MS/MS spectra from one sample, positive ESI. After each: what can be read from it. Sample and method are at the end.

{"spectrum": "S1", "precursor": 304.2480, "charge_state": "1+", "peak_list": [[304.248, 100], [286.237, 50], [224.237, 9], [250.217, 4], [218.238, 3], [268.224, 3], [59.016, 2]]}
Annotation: Likely formula C16H33NO4 ([M+H]+, ion C16H34NO4+). Confidence 0.81. Observed at 6.9 min.
Candidates for C16H33NO4 [M+H]+, with the chance of each: CCCCCCCCCCC(O)C1NC(CO)C(O)C1O: 0.05; CCCCCCCCCCCC(O)CC(O)C(N)C(=O)O (in silico): 0.05; not listed: 0.90
Peak formulas, by exact mass: 224.237 C15H30N+ loss of CH4O4; 250.217 C16H28NO+ loss of 3 H2O; 286.237 C16H32NO3+ loss of H2O; 304.248 precursor

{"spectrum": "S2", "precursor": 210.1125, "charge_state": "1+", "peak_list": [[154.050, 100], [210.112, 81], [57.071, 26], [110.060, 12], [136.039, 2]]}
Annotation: Likely formula C11H15NO3 ([M+H]+, ion C11H16NO3+). Likely class: Benzene and substituted derivatives. Confidence 0.98. Observed at 7.0 min.
Peak formulas, by exact mass: 57.071 C4H9+; 110.060 C6H8NO+; 154.050 C7H8NO3+ loss of C4H8; 210.112 precursor

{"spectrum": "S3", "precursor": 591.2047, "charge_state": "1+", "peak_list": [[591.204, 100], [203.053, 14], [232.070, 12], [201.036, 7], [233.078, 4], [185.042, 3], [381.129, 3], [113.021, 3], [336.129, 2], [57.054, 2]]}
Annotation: Likely formula C27H36O13 ([M+Na]+, ion C27H36NaO13+). Confidence 0.94. Observed at 6.5 min.
Candidates for C27H36O13 [M+Na]+, with the chance of each: Guaiacylglycerol beta-sinapyl ether 7-O-glucoside, COc1cc(C(OC2OC(CO)C(O)C(O)C2O)C(CO)Oc2c(OC)cc(C=CCO)cc2OC)ccc1O: 0.46; COc1cc(C=CCO)ccc1OC(CO)C(OC1OC(CO)C(O)C(O)C1O)c1cc(OC)c(O)c(OC)c1: 0.13; Citrusin B, COc1cc(C(O)C(CO)Oc2c(OC)cc(C=CCO)cc2OC)ccc1OC1OC(CO)C(O)C(O)C1O: 0.06; not listed: 0.35
Peak formulas, by exact mass: 113.021 C3H6NaO3+; 185.042 C6H10NaO5+; 201.036 C6H10NaO6+; 203.053 C6H12NaO6+; 232.070 C11H13NaO4+•; 233.078 C11H14NaO4+; 591.204 precursor

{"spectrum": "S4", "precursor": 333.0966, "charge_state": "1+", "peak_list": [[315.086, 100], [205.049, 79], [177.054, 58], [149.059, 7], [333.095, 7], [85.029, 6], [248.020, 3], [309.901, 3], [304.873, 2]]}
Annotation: Likely formula C17H16O7 ([M+H]+, ion C17H17O7+). Confidence 0.88. Observed at 6.7 min.
Peak formulas, by exact mass: 85.029 C4H5O2+; 149.059 C9H9O2+; 177.054 C10H9O3+; 205.049 C11H9O4+; 315.086 C17H15O6+ loss of H2O; 333.095 precursor

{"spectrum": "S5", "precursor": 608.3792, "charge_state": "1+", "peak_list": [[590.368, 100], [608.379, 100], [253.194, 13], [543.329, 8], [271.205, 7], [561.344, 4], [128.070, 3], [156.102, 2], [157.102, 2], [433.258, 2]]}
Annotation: Likely formula C33H53NO9 ([M+H]+, ion C33H54NO9+). Likely class: Steroids and steroid derivatives. Confidence 0.92. Observed at 6.5 min.
Candidates for C33H53NO9 [M+H]+, with the chance of each: CC1C2C(CC3C4CC=C5CC(OC6OC(CO)C(O)C(O)C6O)CCC5(C)C4CCC32C)OC12NCC(CO)CC2O (in silico): 0.14; CC1C2NCC(CO)CC2(O)OC2CC3C4CC=C5CC(OC6OC(CO)C(O)C(O)C6O)CCC5(C)C4CCC3(C)C21 (in silico): 0.03; not listed: 0.83
Peak formulas, by exact mass: 253.194 C19H25+; 271.205 C19H27O+; 590.368 C33H52NO8+ loss of H2O; 608.379 precursor

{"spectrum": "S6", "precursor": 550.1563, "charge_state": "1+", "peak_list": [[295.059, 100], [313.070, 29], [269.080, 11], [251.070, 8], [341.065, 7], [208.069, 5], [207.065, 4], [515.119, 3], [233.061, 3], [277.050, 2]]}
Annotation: Unknown. Observed at 7.0 min.

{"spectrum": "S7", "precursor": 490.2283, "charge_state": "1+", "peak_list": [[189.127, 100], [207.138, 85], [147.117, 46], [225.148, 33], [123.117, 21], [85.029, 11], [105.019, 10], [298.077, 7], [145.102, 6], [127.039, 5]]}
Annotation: Likely formula C22H32O11 ([M+NH4]+, ion C22H36NO11+). Confidence 0.96. Observed at 6.4 min.
Peak formulas, by exact mass: 85.029 C4H5O2+; 105.019 C3H5O4+; 123.117 C9H15+; 127.039 C6H7O3+; 145.102 C11H13+; 147.117 C11H15+; 189.127 C13H17O+; 207.138 C13H19O2+; 225.148 C13H21O3+; 298.077 C9H16NO10+

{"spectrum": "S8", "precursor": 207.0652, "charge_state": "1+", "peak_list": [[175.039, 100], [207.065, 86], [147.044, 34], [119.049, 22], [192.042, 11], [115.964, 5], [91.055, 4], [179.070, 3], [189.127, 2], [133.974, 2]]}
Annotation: Level 2: Sinapic acid | C11H12O5 | [M+H-H2O]+ | COc1cc(C=CC(=O)O)cc(OC)c1O. (Phenylpropanoids and polyketides / Cinnamic acids and derivatives). Observed at 6.8 min.
Peak formulas, by exact mass: 91.055 C7H7+ benzyl/tropylium; 119.049 C8H7O+ loss of C3H4O3; 147.044 C9H7O2+ coumaroyl acylium; 175.039 C10H7O3+ loss of CH4O; 179.070 C10H11O3+ loss of CO; 192.042 C10H8O4+•; 207.065 precursor

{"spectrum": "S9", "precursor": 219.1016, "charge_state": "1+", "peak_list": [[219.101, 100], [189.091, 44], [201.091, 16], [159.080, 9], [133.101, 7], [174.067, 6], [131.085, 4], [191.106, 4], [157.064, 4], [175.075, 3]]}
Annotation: Composition C13H15O3+; not identified further. Confidence 1.00. Observed at 7.1 min.
Peak formulas, by exact mass: 131.085 C10H11+ loss of C3H4O3; 133.101 C10H13+ loss of C3H2O3; 157.064 C11H9O+ loss of C2H6O2; 159.080 C11H11O+ loss of C2H4O2; 174.067 C11H10O2+•; 175.075 C11H11O2+ loss of C2H4O; 189.091 C12H13O2+ loss of CH2O; 191.106 C12H15O2+ loss of CO; 201.091 C13H13O2+ loss of H2O; 219.101 precursor

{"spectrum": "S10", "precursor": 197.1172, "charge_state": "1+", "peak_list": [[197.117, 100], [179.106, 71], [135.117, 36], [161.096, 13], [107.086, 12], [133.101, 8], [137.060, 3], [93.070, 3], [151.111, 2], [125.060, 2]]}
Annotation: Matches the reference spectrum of Loliolide. Formula C11H16O3, ion [M+H]+, structure CC1(C)CC(O)CC2(C)OC(=O)C=C12. (Organoheterocyclic compounds / Benzofurans). Observed at 6.8 min.
Peak formulas, by exact mass: 93.070 C7H9+; 107.086 C8H11+ loss of C3H6O3; 133.101 C10H13+ loss of CH2O2 + H2O; 135.117 C10H15+ loss of CH2O3; 137.060 C8H9O2+ loss of C3H8O; 151.111 C10H15O+ loss of CH2O2; 161.096 C11H13O+ loss of 2 H2O; 179.106 C11H15O2+ loss of H2O; 197.117 precursor

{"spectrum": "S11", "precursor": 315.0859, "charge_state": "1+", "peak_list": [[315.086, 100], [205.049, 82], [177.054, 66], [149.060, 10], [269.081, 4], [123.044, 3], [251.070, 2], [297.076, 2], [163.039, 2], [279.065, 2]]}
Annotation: Composition C17H15O6+; not identified further. Confidence 1.00. Observed at 6.7 min.
Peak formulas, by exact mass: 149.060 C9H9O2+; 177.054 C10H9O3+; 205.049 C11H9O4+; 269.081 C16H13O4+ loss of CH2O2; 315.086 precursor

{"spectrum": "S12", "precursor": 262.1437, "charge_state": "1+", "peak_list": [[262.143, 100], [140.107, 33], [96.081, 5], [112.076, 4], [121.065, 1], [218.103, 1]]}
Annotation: Likely formula C15H19NO3 ([M+H]+, ion C15H20NO3+). Likely class: Benzene and substituted derivatives. Confidence 0.92. Observed at 6.5 min.
Candidates for C15H19NO3 [M+H]+, with the chance of each: CN1C2CC(OC(=O)c3ccccc3)CC1C(O)C2: 0.19; CN1C2CC(O)CC1C(OC(=O)c1ccccc1)C2: 0.10; not listed: 0.71
Peak formulas, by exact mass: 96.081 C6H10N+; 112.076 C6H10NO+; 140.107 C8H14NO+; 262.143 precursor

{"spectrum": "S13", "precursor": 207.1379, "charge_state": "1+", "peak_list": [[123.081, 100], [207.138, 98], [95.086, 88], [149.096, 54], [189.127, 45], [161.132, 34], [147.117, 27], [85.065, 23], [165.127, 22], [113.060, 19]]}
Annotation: Composition C13H19O2+; not identified further. Confidence 1.00. Observed at 6.4 min.
Peak formulas, by exact mass: 85.065 C5H9O+; 95.086 C7H11+; 113.060 C6H9O2+ loss of C7H10; 123.081 C8H11O+ loss of C5H8O; 147.117 C11H15+ loss of C2H4O2; 149.096 C10H13O+ loss of C3H6O; 161.132 C12H17+ loss of CH2O2; 165.127 C11H17O+ loss of C2H2O; 189.127 C13H17O+ loss of H2O; 207.138 precursor

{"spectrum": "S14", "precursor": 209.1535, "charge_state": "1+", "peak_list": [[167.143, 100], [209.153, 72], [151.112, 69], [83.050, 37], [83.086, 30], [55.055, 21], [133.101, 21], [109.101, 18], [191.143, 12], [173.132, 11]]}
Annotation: Composition C13H21O2+; not identified further. Confidence 1.00. Observed at 6.9 min.
Peak formulas, by exact mass: 55.055 C4H7+; 83.050 C5H7O+; 83.086 C6H11+; 109.101 C8H13+; 133.101 C10H13+ loss of C3H8O2; 151.112 C10H15O+ loss of C3H6O; 167.143 C11H19O+ loss of C2H2O; 173.132 C13H17+ loss of 2 H2O; 191.143 C13H19O+ loss of H2O; 209.153 precursor

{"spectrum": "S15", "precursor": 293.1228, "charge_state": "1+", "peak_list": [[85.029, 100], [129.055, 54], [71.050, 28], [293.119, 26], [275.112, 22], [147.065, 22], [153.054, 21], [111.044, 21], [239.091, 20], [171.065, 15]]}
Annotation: Composition C12H21O8+; not identified further. Confidence 1.00. Observed at 6.4 min.
Peak formulas, by exact mass: 71.050 C4H7O+; 85.029 C4H5O2+; 111.044 C6H7O2+; 129.055 C6H9O3+; 147.065 C6H11O4+; 153.054 C8H9O3+; 171.065 C8H11O4+; 239.091 C12H15O5+ loss of 3 H2O; 275.112 C12H19O7+ loss of H2O

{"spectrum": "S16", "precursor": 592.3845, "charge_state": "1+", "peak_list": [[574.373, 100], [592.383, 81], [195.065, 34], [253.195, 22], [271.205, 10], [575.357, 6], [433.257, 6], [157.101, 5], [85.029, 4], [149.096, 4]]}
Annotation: Likely formula C33H53NO8 ([M+H]+, ion C33H54NO8+). Likely class: Steroids and steroid derivatives. Confidence 0.91. Observed at 6.8 min.
Candidates for C33H53NO8 [M+H]+, with the chance of each: CC1CNC2(OC3CC4C5CC=C6CC(OC7OC(CO)C(O)C(O)C7O)CCC6(C)C5CCC4(C)C3C2C)C(O)C1 (in silico): 0.11; not listed: 0.89
Peak formulas, by exact mass: 85.029 C4H5O2+; 157.101 C12H13+; 195.065 C10H11O4+; 253.195 C19H25+; 271.205 C19H27O+; 433.257 C25H37O6+; 574.373 C33H52NO7+ loss of H2O; 575.357 C33H51O8+ loss of NH3; 592.383 precursor

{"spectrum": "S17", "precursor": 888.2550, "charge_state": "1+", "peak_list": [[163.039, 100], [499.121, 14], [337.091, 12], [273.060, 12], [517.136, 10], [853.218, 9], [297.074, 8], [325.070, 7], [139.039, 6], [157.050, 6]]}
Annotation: Likely formula C41H42O21 ([M+NH4]+, ion C41H46NO21+). Confidence 0.95. Observed at 6.4 min.
Peak formulas, by exact mass: 139.039 C7H7O3+; 157.050 C7H9O4+; 163.039 C9H7O3+; 273.060 C11H13O8+; 325.070 C18H13O6+; 337.091 C16H17O8+; 853.218 C41H41O20+ loss of H2O + NH3

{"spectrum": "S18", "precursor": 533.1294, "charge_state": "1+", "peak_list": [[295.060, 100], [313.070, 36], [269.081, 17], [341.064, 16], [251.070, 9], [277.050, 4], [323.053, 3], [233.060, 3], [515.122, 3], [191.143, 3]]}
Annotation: Likely formula C25H24O13 ([M+H]+, ion C25H25O13+). Confidence 0.92. Observed at 6.9 min.
Peak formulas, by exact mass: 251.070 C16H11O3+; 269.081 C16H13O4+; 295.060 C17H11O5+; 313.070 C17H13O6+

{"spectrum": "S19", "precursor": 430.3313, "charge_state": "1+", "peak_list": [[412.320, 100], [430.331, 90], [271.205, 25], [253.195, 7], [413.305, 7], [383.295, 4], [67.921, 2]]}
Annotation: Composition C27H44NO3+; not identified further. Likely class: Steroids and steroid derivatives. Confidence 1.00. Observed at 6.7 min.
Peak formulas, by exact mass: 253.195 C19H25+; 271.205 C19H27O+; 383.295 C26H39O2+ loss of CH5NO; 412.320 C27H42NO2+ loss of H2O; 413.305 C27H41O3+ loss of NH3; 430.331 precursor

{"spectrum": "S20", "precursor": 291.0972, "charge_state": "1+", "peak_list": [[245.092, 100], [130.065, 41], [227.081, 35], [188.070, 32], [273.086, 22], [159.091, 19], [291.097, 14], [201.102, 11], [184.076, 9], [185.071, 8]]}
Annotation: C14H14N2O5, [M+H]+: Malonyltryptophan or an isomer (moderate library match). O=C(O)CC(=O)NC(Cc1c[nH]c2ccccc12)C(=O)O. (Organic acids and derivatives > Carboxylic acids and derivatives). Observed at 6.9 min.
Peak formulas, by exact mass: 130.065 C9H8N+; 159.091 C10H11N2+; 188.070 C11H10NO2+; 201.102 C12H13N2O+ loss of C2H2O4; 227.081 C13H11N2O2+ loss of CH2O2 + H2O; 245.092 C13H13N2O3+ loss of CH2O2; 273.086 C14H13N2O4+ loss of H2O; 291.097 precursor

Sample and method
Source: Solanum
Acquired on: Q Exactive Plus
Preparation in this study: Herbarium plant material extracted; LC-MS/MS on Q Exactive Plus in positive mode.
Material: herbarium plant specimen
Method: positive mode, Q Exactive Plus
Dataset: RFA Herbarium Solanum samples 2018
